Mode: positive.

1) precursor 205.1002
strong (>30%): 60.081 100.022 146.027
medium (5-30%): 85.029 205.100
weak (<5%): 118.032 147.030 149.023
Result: Tentative composition C8H17N2O2S+. Class: Carboxylic acids and derivatives. (p = 0.69). RT = 123 s Collision energy 30.
Possible structures for C8H17N2O2S [M]+ (probability): C[N+](C)(C)CC1NC(C(=O)O)CS1 (in silico) 17% | other 83%
Assigned peaks: 205.100 precursor | 146.027 C5H8NO2S+ (loss of C3H9N) | 118.032 C4H8NOS+ (loss of C4H9NO) | 100.022 C4H6NS+ (loss of C4H11NO2) | 85.029 C4H5O2+ (loss of C4H12N2S) | 60.081 C3H10N+ (loss of C5H7NO2S)

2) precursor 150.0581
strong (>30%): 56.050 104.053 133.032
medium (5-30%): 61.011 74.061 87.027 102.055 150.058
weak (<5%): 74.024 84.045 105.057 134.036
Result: Putatively Methionine (C5H11NO2S, [M+H]+): CSCCC(N)C(=O)O Stereochemistry is not determined. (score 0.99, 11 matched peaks). RT = 124 s Collision energy 30.
Assigned peaks: 150.058 precursor | 133.032 C5H9O2S+ (loss of NH3) | 104.053 C4H10NS+ (loss of CH2O2) | 102.055 C4H8NO2+ (loss of CH4S) | 87.027 C4H7S+ (loss of CH5NO2) | 84.045 C4H6NO+ (loss of CH6OS) | 74.061 C3H8NO+ (loss of C2H4OS) | 74.024 C2H4NO2+ (loss of C3H8S) | 61.011 C2H5S+ (loss of C3H7NO2) | 56.050 C3H6N+ (loss of C2H6O2S)

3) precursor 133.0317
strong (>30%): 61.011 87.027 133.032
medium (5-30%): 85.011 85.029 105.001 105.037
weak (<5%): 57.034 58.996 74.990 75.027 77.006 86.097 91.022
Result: C5H9O2S+; most likely C5H8O2S as [M+H]+. No structure assigned. (p = 0.93). RT = 124 s Collision energy 30.
Possible structures for C5H8O2S [M+H]+ (probability): 3-methylsulfanyloxolan-2-one, CSC1CCOC1=O 42% | other 58%
Assigned peaks: 133.032 precursor | 105.037 C4H9OS+ (loss of CO) | 105.001 C3H5O2S+ (loss of C2H4) | 87.027 C4H7S+ (loss of CH2O2) | 85.029 C4H5O2+ (loss of CH4S) | 85.011 C4H5S+ (loss of CH4O2) | 75.027 C3H7S+ (loss of C2H2O2) | 61.011 C2H5S+ (loss of C3H4O2) | 58.996 C2H3S+ (loss of C3H6O2) | 57.034 C3H5O+ (loss of C2H4OS)

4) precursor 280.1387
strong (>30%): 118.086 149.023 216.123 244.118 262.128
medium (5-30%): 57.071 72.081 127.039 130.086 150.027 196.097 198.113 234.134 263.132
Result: C11H22NO7+; most likely C11H21NO7 as [M+H]+. No structure assigned. Class: Carboxylic acids and derivatives. (p = 0.99). RT = 124 s Collision energy 30.
Assigned peaks: 262.128 C11H20NO6+ (loss of H2O) | 244.118 C11H18NO5+ (loss of 2 H2O) | 234.134 C10H20NO5+ (loss of CH2O2) | 216.123 C10H18NO4+ (loss of CH2O2 + H2O) | 198.113 C10H16NO3+ (loss of CH6O4) | 196.097 C10H14NO3+ (loss of CH8O4) | 149.023 C8H5O3+ (loss of C3H17NO4) | 130.086 C6H12NO2+ (loss of C5H10O5) | 127.039 C6H7O3+ (loss of C5H15NO4) | 118.086 C5H12NO2+ (loss of C6H10O5) | 72.081 C4H10N+ | 57.071 C4H9+

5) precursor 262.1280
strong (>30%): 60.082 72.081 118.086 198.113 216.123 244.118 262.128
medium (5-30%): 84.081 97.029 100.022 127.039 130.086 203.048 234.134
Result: The ion is C11H20NO6+. Class: Carboxylic acids and derivatives. (p = 1.00). RT = 124 s Collision energy 30.
Assigned peaks: 262.128 precursor | 244.118 C11H18NO5+ (loss of H2O) | 234.134 C10H20NO5+ (loss of CO) | 216.123 C10H18NO4+ (loss of CH2O2) | 198.113 C10H16NO3+ (loss of CH2O2 + H2O) | 130.086 C6H12NO2+ (loss of C5H8O4) | 127.039 C6H7O3+ (loss of C5H13NO3) | 118.086 C5H12NO2+ (loss of C6H8O4) | 97.029 C5H5O2+ (loss of C6H15NO4) | 84.081 C5H10N+ (loss of C6H10O6) | 72.081 C4H10N+ (loss of C7H10O6) | 60.082 C3H10N+

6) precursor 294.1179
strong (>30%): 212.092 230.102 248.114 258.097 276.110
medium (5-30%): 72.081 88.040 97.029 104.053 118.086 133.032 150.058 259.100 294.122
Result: C11H20NO8+; most likely C11H19NO8 as [M+H]+. No structure assigned. Class: Carboxylic acids and derivatives. (p = 0.96). RT = 125 s Collision energy 30.
Possible structures for C11H19NO8 [M+H]+ (probability): CC(C)C(NC(=O)C1OC(O)C(O)C(O)C1O)C(=O)O (in silico) 22% | other 78%
Assigned peaks: 294.122 precursor | 258.097 C11H16NO6+ (loss of 2 H2O) | 248.114 C10H18NO6+ (loss of CH2O2) | 230.102 C10H16NO5+ (loss of CH2O2 + H2O) | 212.092 C10H14NO4+ (loss of CH6O4) | 118.086 C5H12NO2+ (loss of C6H8O6) | 97.029 C5H5O2+ (loss of C6H15NO6) | 88.040 C3H6NO2+ | 72.081 C4H10N+

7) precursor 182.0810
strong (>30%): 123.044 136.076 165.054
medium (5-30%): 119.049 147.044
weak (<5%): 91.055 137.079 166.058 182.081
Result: Tyrosine, C9H11NO3, [M+H]+, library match (level 2). SMILES NC(Cc1ccc(O)cc1)C(=O)O. Belongs to Organic acids and derivatives / Carboxylic acids and derivatives. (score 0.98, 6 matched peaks). RT = 125 s Collision energy 30.
Assigned peaks: 182.081 precursor | 165.054 C9H9O3+ (loss of NH3) | 147.044 C9H7O2+ (loss of H2O + NH3) | 136.076 C8H10NO+ (loss of CH2O2) | 123.044 C7H7O2+ (loss of C2H5NO) | 119.049 C8H7O+ (loss of CH5NO2) | 91.055 C7H7+ (loss of C2H5NO3)

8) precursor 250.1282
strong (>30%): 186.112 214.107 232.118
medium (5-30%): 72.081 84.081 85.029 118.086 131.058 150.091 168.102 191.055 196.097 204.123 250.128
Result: C10H20NO6+; most likely C10H19NO6 as [M+H]+. No structure assigned. Class: Carboxylic acids and derivatives. (p = 0.98). RT = 125 s Collision energy 30.
Possible structures for C10H19NO6 [M+H]+ (probability): CC(C)C(NCC1(O)OCC(O)C1O)C(=O)O (in silico) 14% | CC(C)C(NCC(=O)C(O)C(O)CO)C(=O)O 13% | O=C(O)CCCCNCC1(O)OCC(O)C1O 4% | other 69%
Assigned peaks: 250.128 precursor | 232.118 C10H18NO5+ (loss of H2O) | 214.107 C10H16NO4+ (loss of 2 H2O) | 204.123 C9H18NO4+ (loss of CH2O2) | 196.097 C10H14NO3+ (loss of 3 H2O) | 191.055 C7H11O6+ (loss of C3H9N) | 186.112 C9H16NO3+ (loss of CH2O2 + H2O) | 168.102 C9H14NO2+ (loss of CH6O4) | 150.091 C9H12NO+ (loss of CH8O5) | 118.086 C5H12NO2+ (loss of C5H8O4) | 85.029 C4H5O2+ (loss of C6H15NO4) | 84.081 C5H10N+ (loss of C5H10O6) | 72.081 C4H10N+ (loss of C6H10O6)

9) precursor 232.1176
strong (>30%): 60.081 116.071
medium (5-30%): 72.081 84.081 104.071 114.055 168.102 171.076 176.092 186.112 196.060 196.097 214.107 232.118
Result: C10H18NO5+; most likely C10H17NO5 as [M+H]+. No structure assigned. Class: Carboxylic acids and derivatives. (p = 0.96). RT = 126 s Collision energy 30.
Assigned peaks: 232.118 precursor | 214.107 C10H16NO4+ (loss of H2O) | 196.097 C10H14NO3+ (loss of 2 H2O) | 186.112 C9H16NO3+ (loss of CH2O2) | 176.092 C7H14NO4+ (loss of C3H4O) | 168.102 C9H14NO2+ (loss of CH2O2 + H2O) | 116.071 C5H10NO2+ (loss of C5H8O3) | 114.055 C5H8NO2+ (loss of C5H10O3) | 104.071 C4H10NO2+ (loss of C6H8O3) | 84.081 C5H10N+ (loss of C5H8O5) | 72.081 C4H10N+ (loss of C6H8O5) | 60.081 C3H10N+ (loss of C7H8O5)

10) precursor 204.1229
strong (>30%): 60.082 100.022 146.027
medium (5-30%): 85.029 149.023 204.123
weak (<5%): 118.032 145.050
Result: The ion is C9H18NO4+. (p = 1.00). RT = 126 s Collision energy 30.
Assigned peaks: 204.123 precursor | 145.050 C6H9O4+ (loss of C3H9N) | 85.029 C4H5O2+ (loss of C5H13NO2) | 60.082 C3H10N+ (loss of C6H8O4)

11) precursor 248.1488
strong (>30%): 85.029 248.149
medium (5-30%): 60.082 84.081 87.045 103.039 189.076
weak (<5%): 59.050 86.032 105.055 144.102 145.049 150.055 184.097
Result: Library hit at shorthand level: CAR 4:0;O | C11H21NO5 | [M+H]+. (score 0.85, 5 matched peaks). RT = 126 s Collision energy 30.
Assigned peaks: 248.149 precursor | 189.076 C8H13O5+ (loss of C3H9N) | 144.102 C7H14NO2+ (loss of C4H8O3) | 103.039 C4H7O3+ (loss of C7H15NO2) | 85.029 C4H5O2+ (loss of C7H17NO3) | 60.082 C3H10N+ (loss of C8H12O5)

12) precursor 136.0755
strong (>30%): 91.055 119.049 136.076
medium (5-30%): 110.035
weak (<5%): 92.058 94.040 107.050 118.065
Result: The ion is C8H10NO+. Possibly formed in the source. (p = 1.00). RT = 127 s Collision energy 30.
Assigned peaks: 136.076 precursor | 119.049 C8H7O+ (loss of NH3) | 91.055 C7H7+ (loss of CH3NO)

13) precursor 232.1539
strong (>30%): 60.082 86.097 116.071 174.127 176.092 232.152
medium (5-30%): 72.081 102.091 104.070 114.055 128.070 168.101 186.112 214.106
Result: The ion is C11H22NO4+. (p = 0.99). RT = 128 s Collision energy 30.
Assigned peaks: 232.152 precursor | 176.092 C7H14NO4+ (loss of C4H8) | 168.101 C9H14NO2+ (loss of C2H8O2) | 128.070 C6H10NO2+ (loss of C5H12O2) | 116.071 C5H10NO2+ (loss of C6H12O2) | 114.055 C5H8NO2+ (loss of C6H14O2) | 104.070 C4H10NO2+ (loss of C7H12O2) | 102.091 C5H12NO+ (loss of C6H10O3) | 86.097 C5H12N+ (loss of C6H10O4) | 72.081 C4H10N+ (loss of C7H12O4) | 60.082 C3H10N+ (loss of C8H12O4)

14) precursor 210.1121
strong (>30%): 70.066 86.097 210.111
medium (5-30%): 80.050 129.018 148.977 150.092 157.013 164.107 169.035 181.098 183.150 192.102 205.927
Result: The ion is C11H16NO3+. (p = 0.98). RT = 129 s Collision energy 30.
Assigned peaks: 210.111 precursor | 192.102 C11H14NO2+ (loss of H2O) | 164.107 C10H14NO+ (loss of CH2O2) | 150.092 C9H12NO+ (loss of C2H4O2) | 86.097 C5H12N+ (loss of C6H4O3) | 80.050 C5H6N+ (loss of C6H10O3) | 70.066 C4H8N+ (loss of C7H8O3)

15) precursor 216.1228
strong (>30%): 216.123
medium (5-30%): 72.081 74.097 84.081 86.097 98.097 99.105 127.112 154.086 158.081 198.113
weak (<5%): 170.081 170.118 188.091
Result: C10H18NO4+; most likely C10H17NO4 as [M+H]+. No structure assigned. (p = 0.81). RT = 130 s Collision energy 30.
Assigned peaks: 216.123 precursor | 198.113 C10H16NO3+ (loss of H2O) | 188.091 C8H14NO4+ (loss of C2H4) | 170.118 C9H16NO2+ (loss of CH2O2) | 170.081 C8H12NO3+ (loss of C2H6O) | 158.081 C7H12NO3+ (loss of C3H6O) | 154.086 C8H12NO2+ (loss of C2H6O2) | 127.112 C8H15O+ (loss of C2H3NO3) | 98.097 C6H12N+ (loss of C4H6O4) | 86.097 C5H12N+ (loss of C5H6O4) | 84.081 C5H10N+ (loss of C5H8O4) | 74.097 C4H12N+ (loss of C6H6O4) | 72.081 C4H10N+ (loss of C6H8O4)

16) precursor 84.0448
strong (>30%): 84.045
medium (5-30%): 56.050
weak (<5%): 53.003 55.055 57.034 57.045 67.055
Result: Not annotated. RT = 131 s Collision energy 30.

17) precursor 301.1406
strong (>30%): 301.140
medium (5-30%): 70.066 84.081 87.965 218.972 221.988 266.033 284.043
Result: No annotation. RT = 131 s Collision energy 30.

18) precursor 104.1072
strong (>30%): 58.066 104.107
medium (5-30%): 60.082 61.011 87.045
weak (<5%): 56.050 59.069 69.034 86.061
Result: The ion is C5H14NO+. Class: Organonitrogen compounds. (p = 1.00). RT = 132 s Collision energy 30.
Assigned peaks: 104.107 precursor | 60.082 C3H10N+ (loss of C2H4O) | 58.066 C3H8N+ (loss of C2H6O) | 56.050 C3H6N+ (loss of C2H8O)

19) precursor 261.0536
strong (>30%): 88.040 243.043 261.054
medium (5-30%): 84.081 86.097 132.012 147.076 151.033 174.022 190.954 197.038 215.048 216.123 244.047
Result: The ion is C9H13N2O5S+. Class: Carboxylic acids and derivatives. (p = 1.00). RT = 132 s Collision energy 30.
Assigned peaks: 261.054 precursor | 243.043 C9H11N2O4S+ (loss of H2O) | 215.048 C8H11N2O3S+ (loss of CH2O2) | 197.038 C8H9N2O2S+ (loss of CH2O2 + H2O) | 174.022 C6H8NO3S+ (loss of C3H5NO2) | 151.033 C7H7N2S+ (loss of C2H6O5) | 147.076 C5H11N2O3+ (loss of C4H2O2S) | 132.012 C4H6NO2S+ (loss of C5H7NO3) | 88.040 C3H6NO2+ (loss of C6H7NO3S) | 84.081 C5H10N+ (loss of C4H3NO5S)

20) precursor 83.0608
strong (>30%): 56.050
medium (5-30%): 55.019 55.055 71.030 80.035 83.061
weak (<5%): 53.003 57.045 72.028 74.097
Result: No confident match or formula. RT = 134 s Collision energy 30.

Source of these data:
Organism: Mus musculus
Instrument: Thermo Q Exactive Orbitrap
Run details: method: positive mode; time: day 21 after surgery; strain: C57BL/6; treatment: unilateral ischemia-reperfusion (UIR); material: kidney; fg-4592(10 mg/kg): 10
Dataset: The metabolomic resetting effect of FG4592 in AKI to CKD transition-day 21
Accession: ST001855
